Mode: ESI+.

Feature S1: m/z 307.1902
83.0857	0.55 (C6H11+)
107.0856	0.72 (C8H11+)
109.1013	0.26 (C8H13+)
135.0805	0.40 (C9H11O+)
159.1170	0.43 (C12H15+)
165.0910	0.32 (C10H13O2+)
187.1119	0.31 (C13H15O+)
205.1225	1.00 (C13H17O2+)
233.1175	0.39 (C14H17O3+ loss of C4H10O)
243.1746	0.30 (C17H23O+ loss of CH2O2 + H2O)
261.1853	0.22 (C17H25O2+ loss of CH2O2)
271.1695	0.36 (C18H23O2+ loss of 2 H2O)
289.1801	0.23 (C18H25O3+ loss of H2O)
307.1901	0.26 (C18H27O4+ (precursor))
-> Composition C18H27O4+; not identified further. Estimated probability 1.00. Retention 9.6 min.

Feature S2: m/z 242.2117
81.0701	0.66 (C6H9+)
83.0857	0.48 (C6H11+)
95.0856	1.00 (C7H11+)
97.1013	0.73 (C7H13+)
107.0856	0.23 (C8H11+)
109.1013	0.69 (C8H13+)
111.1169	0.22 (C8H15+)
121.1014	0.23 (C9H13+)
123.1170	0.36 (C9H15+)
133.1013	0.38
147.1168	0.24 (C11H15+ loss of C3H13NO2)
189.1639	0.89 (C14H21+ loss of 2 H2O + NH3)
207.1744	0.42 (C14H23O+ loss of H2O + NH3)
242.2123	0.56 (C14H28NO2+ (precursor))
-> Composition C14H28NO2+; not identified further. Estimated probability 1.00. Retention 9.7 min.

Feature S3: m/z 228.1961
81.0701	0.38 (C6H9+)
83.0857	0.36 (C6H11+)
93.0701	0.16 (C7H9+)
95.0857	1.00 (C7H11+)
97.1013	0.28 (C7H13+)
109.1013	0.62 (C8H13+)
119.0857	0.19 (C9H11+)
133.1013	0.24
147.1170	0.12 (C11H15+ loss of C2H11NO2)
151.1483	0.12 (C11H19+ loss of C2H7NO2)
175.1484	0.80 (C13H19+ loss of 2 H2O + NH3)
193.1588	0.33 (C13H21O+ loss of H2O + NH3)
211.1888	0.16
228.1968	0.15 (C13H26NO2+ (precursor))
-> Composition C13H26NO2+; not identified further. Likely class: Fatty Acyls. Estimated probability 1.00. Retention 9.7 min.

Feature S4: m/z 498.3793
93.0700	0.45 (C7H9+)
113.0598	0.23 (C6H9O2+)
133.1013	0.33
139.0754	0.98 (C8H11O2+)
141.0547	0.64 (C7H9O3+)
151.1118	0.23 (C10H15O+)
157.0861	0.23 (C8H13O3+)
179.1068	0.76 (C11H15O2+)
197.1173	1.00 (C11H17O3+)
199.1693	0.39 (C12H23O2+)
215.1280	0.61 (C11H19O4+)
228.1961	0.77 (C13H26NO2+)
235.1694	0.35 (C15H23O2+)
253.1802	0.26 (C15H25O3+)
-> Best ion formula, uncertain: C28H52NO6+. Estimated probability 0.88. Retention 9.8 min.

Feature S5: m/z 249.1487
85.0650	0.84 (C5H9O+)
107.0856	0.11 (C8H11+)
109.0651	0.07 (C7H9O+)
119.0857	0.07 (C9H11+)
121.0288	0.08 (C7H5O2+)
135.0808	0.10 (C9H11O+)
147.0806	0.07 (C10H11O+)
147.1167	0.10 (C11H15+)
149.0600	1.00 (C9H9O2+)
171.1172	0.07 (C13H15+ loss of C2H6O3)
175.1120	0.20 (C12H15O+ loss of C3H6O2)
189.1272	0.10 (C13H17O+ loss of C2H4O2)
217.1228	0.21 (C14H17O2+ loss of CH4O)
249.1487	0.42 (C15H21O3+ (precursor))
-> Composition C15H21O3+; not identified further. Estimated probability 1.00. Retention 9.8 min.

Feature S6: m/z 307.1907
107.0856	1.00 (C8H11+)
119.0856	0.40 (C9H11+)
121.1012	0.70 (C9H13+)
133.1012	0.41
135.0804	0.44 (C9H11O+)
149.0963	0.84 (C10H13O+)
159.1169	0.78 (C12H15+)
187.1118	0.59 (C13H15O+)
205.1225	0.91 (C13H17O2+)
233.1175	0.43 (C14H17O3+ loss of C4H10O)
243.1745	0.63 (C17H23O+ loss of CH2O2 + H2O)
261.1852	0.60 (C17H25O2+ loss of CH2O2)
271.1694	0.69 (C18H23O2+ loss of 2 H2O)
289.1802	0.56 (C18H25O3+ loss of H2O)
-> Composition C18H27O4+; not identified further. Estimated probability 1.00. Retention 9.8 min.

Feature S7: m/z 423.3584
81.0701	0.03
95.0856	0.05 (C7H11+)
196.1701	0.04
210.1854	1.00 (C13H24NO+)
214.1801	0.03
227.2120	0.21 (C13H27N2O+)
406.3318	0.05 (C25H44NO3+ loss of NH3)
423.3615	0.10 (C25H47N2O3+ (precursor))
-> Composition C25H47N2O3+; not identified further. Estimated probability 0.95. Retention 9.8 min.

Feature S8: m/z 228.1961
81.0701	0.41 (C6H9+)
83.0857	0.37 (C6H11+)
93.0700	0.12 (C7H9+)
95.0856	1.00 (C7H11+)
97.1013	0.29 (C7H13+)
109.1013	0.66 (C8H13+)
119.0856	0.20 (C9H11+)
133.1013	0.25
147.1170	0.15 (C11H15+ loss of C2H11NO2)
151.1483	0.12 (C11H19+ loss of C2H7NO2)
175.1483	0.84 (C13H19+ loss of 2 H2O + NH3)
193.1589	0.36 (C13H21O+ loss of H2O + NH3)
211.1696	0.12 (C13H23O2+ loss of NH3)
228.1963	0.16 (C13H26NO2+ (precursor))
-> Composition C13H26NO2+; not identified further. Likely class: Fatty Acyls. Estimated probability 1.00. Retention 9.8 min.

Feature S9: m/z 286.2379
81.0701	0.08 (C6H9+)
83.0857	0.05 (C6H11+)
95.0856	0.12 (C7H11+)
107.0856	0.06 (C8H11+)
109.1013	0.10 (C8H13+)
121.1013	0.09 (C9H13+)
135.1169	0.10 (C10H15+)
138.1279	0.05 (C9H16N+)
149.1328	0.05 (C11H17+)
191.1795	0.12 (C14H23+ loss of C2H9NO3)
208.2061	0.16 (C14H26N+ loss of C2H6O3)
209.1902	0.08 (C14H25O+ loss of C2H7NO2)
236.2013	0.10 (C15H26NO+ loss of CH6O2)
254.2117	1.00 (C15H28NO2+ loss of CH4O)
-> Composition C16H32NO3+; not identified further. Estimated probability 1.00. Retention 9.8 min.

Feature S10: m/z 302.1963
111.0805	0.16 (C7H11O+)
139.0754	0.10 (C8H11O2+)
141.0910	0.13 (C8H13O2+)
151.0755	0.15 (C9H11O2+)
167.1068	0.60 (C10H15O2+)
169.0860	0.42 (C9H13O3+)
179.1431	0.25 (C12H19O+)
197.1536	0.24 (C12H21O2+)
207.1381	0.20 (C13H19O2+ loss of C2H9NO3)
211.1330	0.49 (C12H19O3+ loss of C3H9NO2)
225.1487	0.61 (C13H21O3+ loss of C2H7NO2)
253.1436	1.00 (C14H21O4+ loss of CH7NO)
267.1592	0.56 (C15H23O4+ loss of H2O + NH3)
285.1697	0.10 (C15H25O5+ loss of NH3)
-> Composition C15H28NO5+; not identified further. Estimated probability 1.00. Retention 9.9 min.

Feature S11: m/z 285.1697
97.0650	0.15 (C6H9O+)
111.0806	0.34 (C7H11O+)
139.0755	0.16 (C8H11O2+)
141.0910	0.23 (C8H13O2+)
151.0755	0.35 (C9H11O2+)
167.1068	1.00 (C10H15O2+)
169.0862	0.67 (C9H13O3+)
179.1432	0.61 (C12H19O+)
197.1538	0.34 (C12H21O2+ loss of C3H4O3)
207.1381	0.33 (C13H19O2+ loss of C2H6O3)
211.1331	0.81 (C12H19O3+ loss of C3H6O2)
225.1485	0.53 (C13H21O3+ loss of C2H4O2)
253.1437	0.40 (C14H21O4+ loss of CH4O)
267.1591	0.69 (C15H23O4+ loss of H2O)
-> Composition C15H25O5+; not identified further. Estimated probability 0.99. Retention 9.9 min.

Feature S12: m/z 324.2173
83.0858	0.34 (C6H11+)
107.0856	0.65 (C8H11+)
135.0806	0.38 (C9H11O+)
159.1170	0.43 (C12H15+)
161.1327	0.44 (C12H17+)
187.1121	0.36
205.1226	1.00 (C13H17O2+)
207.1382	0.62 (C13H19O2+)
233.1175	0.54
243.1746	0.37 (C17H23O+ loss of CH7NO3)
251.1278	0.29 (C14H19O4+ loss of C4H11N)
261.1851	0.30 (C17H25O2+ loss of CH5NO2)
271.1694	0.62 (C18H23O2+ loss of 2 H2O + NH3)
289.1805	0.26 (C18H25O3+ loss of H2O + NH3)
-> Ion C18H30NO4+, likely [M+NH4]+ of C18H26O4; structure open. Estimated probability 0.99. Retention 9.9 min.

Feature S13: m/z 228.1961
81.0701	0.45 (C6H9+)
83.0857	0.39 (C6H11+)
93.0701	0.13 (C7H9+)
95.0857	1.00 (C7H11+)
97.1013	0.26 (C7H13+)
109.1013	0.61 (C8H13+)
111.0803	0.11 (C7H11O+)
119.0858	0.18 (C9H11+)
133.1013	0.25
147.1170	0.13 (C11H15+ loss of C2H11NO2)
151.1482	0.12 (C11H19+ loss of C2H7NO2)
175.1482	0.73 (C13H19+ loss of 2 H2O + NH3)
193.1590	0.34 (C13H21O+ loss of H2O + NH3)
228.1968	0.17 (C13H26NO2+ (precursor))
-> Composition C13H26NO2+; not identified further. Likely class: Fatty Acyls. Estimated probability 1.00. Retention 10.0 min.

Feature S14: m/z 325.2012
111.0440	0.05 (C6H7O2+)
153.0547	0.09 (C8H9O3+)
181.0495	0.05 (C9H9O4+)
191.1066	0.05 (C12H15O2+)
209.1172	1.00 (C12H17O3+)
237.1121	0.87 (C13H17O4+ loss of C5H12O)
269.1383	0.19 (C14H21O5+ loss of C4H8)
293.1747	0.08 (C17H25O4+ loss of CH4O)
325.2008	0.05 (C18H29O5+ (precursor))
-> Best ion formula, uncertain: C18H29O5+. Estimated probability 0.84. Retention 10.0 min.

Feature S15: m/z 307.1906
83.0857	0.60 (C6H11+)
107.0856	0.47 (C8H11+)
109.1014	0.20 (C8H13+)
135.0806	0.22 (C9H11O+)
159.1170	0.34 (C12H15+)
161.1325	0.16 (C12H17+)
165.0913	0.21 (C10H13O2+)
173.1325	0.23 (C13H17+)
187.1121	0.27 (C13H15O+)
205.1225	1.00 (C13H17O2+)
233.1176	0.36 (C14H17O3+ loss of C4H10O)
243.1747	0.20 (C17H23O+ loss of CH2O2 + H2O)
261.1852	0.27 (C17H25O2+ loss of CH2O2)
271.1695	0.19 (C18H23O2+ loss of 2 H2O)
-> Composition C18H27O4+; not identified further. Estimated probability 1.00. Retention 10.0 min.

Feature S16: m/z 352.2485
81.0700	0.05 (C6H9+)
83.0857	0.16 (C6H11+)
85.1014	0.47 (C6H13+)
89.0599	1.00
107.0703	0.06 (C4H11O3+)
107.0857	0.07 (C8H11+)
133.0860	0.56
151.0966	0.11 (C6H15O4+)
177.1125	0.12
195.1228	0.69
205.1224	0.16 (C13H17O2+)
233.1175	0.10
261.1859	0.06 (C17H25O2+ loss of C3H9NO2)
335.2804	0.76
-> Ion C20H34NO4+, likely [M+NH4]+ of C20H30O4; structure open. Estimated probability 0.94. Retention 10.0 min.

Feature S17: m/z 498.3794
107.0856	0.45 (C8H11+)
109.1015	0.19 (C8H13+)
125.0963	0.31 (C8H13O+)
153.0912	0.53 (C9H13O2+)
171.1019	0.43 (C9H15O3+)
201.1116	0.21 (C10H17O4+)
210.1851	0.27 (C13H24NO+)
215.1281	0.92 (C11H19O4+)
228.1962	0.46 (C13H26NO2+)
236.1497	0.96 (C10H22NO5+)
253.1792	0.38 (C15H25O3+)
321.0703	0.24
480.3686	0.38 (C28H50NO5+ loss of H2O)
498.3794	1.00 (C28H52NO6+ (precursor))
-> Level 3: LDGTS 18:2 | C28H51NO6 | [M+H]+. Retention 10.1 min.

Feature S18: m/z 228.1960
81.0701	0.41 (C6H9+)
83.0857	0.35 (C6H11+)
93.0700	0.12 (C7H9+)
95.0856	1.00 (C7H11+)
97.1013	0.26 (C7H13+)
107.0855	0.12 (C8H11+)
109.1012	0.62 (C8H13+)
119.0856	0.23 (C9H11+)
133.1013	0.24
147.1169	0.15 (C11H15+ loss of C2H11NO2)
175.1482	0.74 (C13H19+ loss of 2 H2O + NH3)
193.1588	0.31 (C13H21O+ loss of H2O + NH3)
211.1885	0.21
228.1961	0.14 (C13H26NO2+ (precursor))
-> Composition C13H26NO2+; not identified further. Likely class: Fatty Acyls. Estimated probability 1.00. Retention 10.1 min.

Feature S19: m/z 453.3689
81.0701	0.03
95.0856	0.04 (C7H11+)
195.1857	0.04 (C12H23N2+)
196.1698	1.00 (C12H22NO+)
210.1855	0.32 (C13H24NO+)
213.1964	0.26 (C12H25N2O+)
226.1805	0.04
227.2123	0.07 (C13H27N2O+)
403.3320	0.03
436.3423	0.04 (C26H46NO4+ loss of NH3)
453.3712	0.06 (C26H49N2O4+ (precursor))
-> Composition C26H49N2O4+; not identified further. Estimated probability 0.97. Retention 10.1 min.

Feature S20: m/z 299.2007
107.0856	0.39 (C8H11+)
109.1013	0.07 (C8H13+)
133.1013	0.03
149.0963	1.00 (C10H13O+)
151.1118	0.46 (C10H15O+)
184.8893	0.04
239.1794	0.05 (C18H23+ loss of C2H4O2)
257.1899	0.07 (C18H25O+ loss of C2H2O)
281.1899	0.06 (C20H25O+ loss of H2O)
299.2007	0.85 (C20H27O2+ (precursor))
-> Composition C20H27O2+; not identified further. Estimated probability 1.00. Retention 10.1 min.

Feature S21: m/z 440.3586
85.1013	0.19 (C6H13+)
89.0598	1.00 (C4H9O2+)
133.0860	0.56
177.1123	0.16 (C8H17O4+)
195.1228	0.03
229.2165	0.05 (C14H29O2+)
239.1490	0.03
283.1753	0.26 (C12H27O7+)
423.3318	0.17 (C22H47O7+ loss of NH3)
-> Ion C22H50NO7+, likely [M+NH4]+ of C22H46O7; structure open. Likely class: Organooxygen compounds. Estimated probability 1.00. Retention 10.2 min.
Possible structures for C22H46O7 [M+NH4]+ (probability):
- CCCCCCCCCCOCCOCCOCCOCCOCCOCCO, p=45%
- CC(C)CCCCCCCOCCOCCOCCOCCOCCOCCO, p=6%
- not listed, p=49%

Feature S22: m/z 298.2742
81.0702	0.60 (C6H9+)
83.0858	0.89 (C6H11+)
85.1014	0.64 (C6H13+)
95.0857	0.79 (C7H11+)
97.1013	1.00 (C7H13+)
109.1014	0.43 (C8H13+)
111.1169	0.51 (C8H15+)
113.0962	0.50 (C7H13O+)
123.1169	0.28 (C9H15+)
133.1013	0.25
135.1169	0.31 (C10H15+)
245.2266	0.44 (C18H29+ loss of 2 H2O + NH3)
263.2374	0.40 (C18H31O+ loss of H2O + NH3)
298.2749	0.66 (C18H36NO2+ (precursor))
-> Composition C18H36NO2+; not identified further. Likely class: Fatty Acyls. Estimated probability 1.00. Retention 10.3 min.

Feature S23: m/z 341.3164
142.1592	0.38 (C9H20N+)
170.1541	0.39 (C10H20NO+)
172.1697	0.44 (C10H22NO+)
184.1697	0.04 (C11H22NO+)
212.1647	0.83 (C12H22NO2+)
313.3216	1.00 (C19H41N2O+ loss of CO)
341.3165	0.13 (C20H41N2O2+ (precursor))
-> Composition C20H41N2O2+; not identified further. Estimated probability 1.00. Retention 10.3 min.

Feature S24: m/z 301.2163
93.0702	0.12 (C7H9+)
107.0857	0.92 (C8H11+)
109.1012	0.29 (C8H13+)
133.1014	0.17
135.1169	0.08 (C10H15+)
149.0966	0.22 (C10H13O+)
151.1120	1.00 (C10H15O+)
171.1167	0.09 (C13H15+)
173.1324	0.10 (C13H17+)
175.1120	0.09 (C12H15O+)
241.1953	0.49 (C18H25+ loss of C2H4O2)
259.2060	0.22 (C18H27O+ loss of C2H2O)
283.2061	0.55 (C20H27O+ loss of H2O)
301.2161	0.40 (C20H29O2+ (precursor))
-> Composition C20H29O2+; not identified further. Estimated probability 1.00. Retention 10.3 min.

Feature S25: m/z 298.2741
81.0701	0.69 (C6H9+)
83.0857	0.44 (C6H11+)
95.0857	0.70 (C7H11+)
97.1013	0.51 (C7H13+)
109.1014	0.56 (C8H13+)
119.0858	0.23 (C9H11+)
121.1016	0.23 (C9H13+)
123.1171	0.34 (C9H15+)
210.1206	0.42
245.2268	0.67 (C18H29+ loss of 2 H2O + NH3)
263.2374	1.00 (C18H31O+ loss of H2O + NH3)
266.1843	0.40
280.2637	0.94 (C18H34NO+ loss of H2O)
298.2749	0.57 (C18H36NO2+ (precursor))
-> Composition C18H36NO2+; not identified further. Estimated probability 1.00. Retention 10.4 min.

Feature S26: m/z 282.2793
81.0700	0.35 (C6H9+)
83.0857	1.00 (C6H11+)
95.0856	0.73 (C7H11+)
97.1013	0.86 (C7H13+)
107.0856	0.33 (C8H11+)
109.1015	0.46 (C8H13+)
111.1169	0.54 (C8H15+)
114.0912	0.38 (C6H12NO+)
121.1011	0.40 (C9H13+)
123.1170	0.35 (C9H15+)
135.1168	0.59 (C10H15+)
149.1328	0.47 (C11H17+)
247.2426	0.99 (C18H31+ loss of H2O + NH3)
265.2526	0.53 (C18H33O+ loss of NH3)
-> C18H35NO, seen as [M+H]+: FA 18:1 amide. Belongs to fatty acid amide. Retention 10.4 min.

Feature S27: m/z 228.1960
81.0701	0.39 (C6H9+)
83.0858	0.35 (C6H11+)
93.0700	0.11 (C7H9+)
95.0856	1.00 (C7H11+)
97.1013	0.25 (C7H13+)
109.1013	0.56 (C8H13+)
111.0806	0.11 (C7H11O+)
119.0856	0.21 (C9H11+)
133.1013	0.23
147.1169	0.12 (C11H15+ loss of C2H11NO2)
151.1482	0.10 (C11H19+ loss of C2H7NO2)
175.1483	0.68 (C13H19+ loss of 2 H2O + NH3)
193.1590	0.26 (C13H21O+ loss of H2O + NH3)
228.1973	0.13 (C13H26NO2+ (precursor))
-> Composition C13H26NO2+; not identified further. Likely class: Fatty Acyls. Estimated probability 1.00. Retention 10.4 min.

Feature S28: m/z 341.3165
142.1591	0.39 (C9H20N+)
170.1541	0.39 (C10H20NO+)
172.1697	0.44 (C10H22NO+)
184.1697	0.05 (C11H22NO+)
212.1646	0.85 (C12H22NO2+)
313.3215	1.00 (C19H41N2O+ loss of CO)
341.3165	0.14 (C20H41N2O2+ (precursor))
-> Composition C20H41N2O2+; not identified further. Estimated probability 1.00. Retention 10.4 min.

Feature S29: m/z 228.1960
81.0701	0.41 (C6H9+)
83.0857	0.35 (C6H11+)
93.0700	0.13 (C7H9+)
95.0856	1.00 (C7H11+)
97.1013	0.28 (C7H13+)
109.1013	0.61 (C8H13+)
111.0805	0.13 (C7H11O+)
119.0857	0.18 (C9H11+)
133.1013	0.21
147.1169	0.14 (C11H15+ loss of C2H11NO2)
151.1483	0.13 (C11H19+ loss of C2H7NO2)
175.1483	0.73 (C13H19+ loss of 2 H2O + NH3)
193.1589	0.29 (C13H21O+ loss of H2O + NH3)
228.1975	0.17 (C13H26NO2+ (precursor))
-> Composition C13H26NO2+; not identified further. Likely class: Fatty Acyls. Estimated probability 1.00. Retention 10.5 min.

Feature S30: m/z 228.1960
81.0701	0.42 (C6H9+)
83.0857	0.35 (C6H11+)
93.0700	0.14 (C7H9+)
95.0856	1.00 (C7H11+)
97.1013	0.25 (C7H13+)
109.1013	0.62 (C8H13+)
111.0806	0.11 (C7H11O+)
119.0857	0.22 (C9H11+)
133.1013	0.25
147.1169	0.15 (C11H15+ loss of C2H11NO2)
175.1484	0.73 (C13H19+ loss of 2 H2O + NH3)
193.1588	0.30 (C13H21O+ loss of H2O + NH3)
211.1695	0.10 (C13H23O2+ loss of NH3)
228.1973	0.17 (C13H26NO2+ (precursor))
-> Composition C13H26NO2+; not identified further. Likely class: Fatty Acyls. Estimated probability 1.00. Retention 10.6 min.

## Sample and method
Source given for the study: Ocean Environmental Samples
Acquired on: Q Exactive
Sample: method: Q Exactive
Title: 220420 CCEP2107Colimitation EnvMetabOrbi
Tags: Ocean
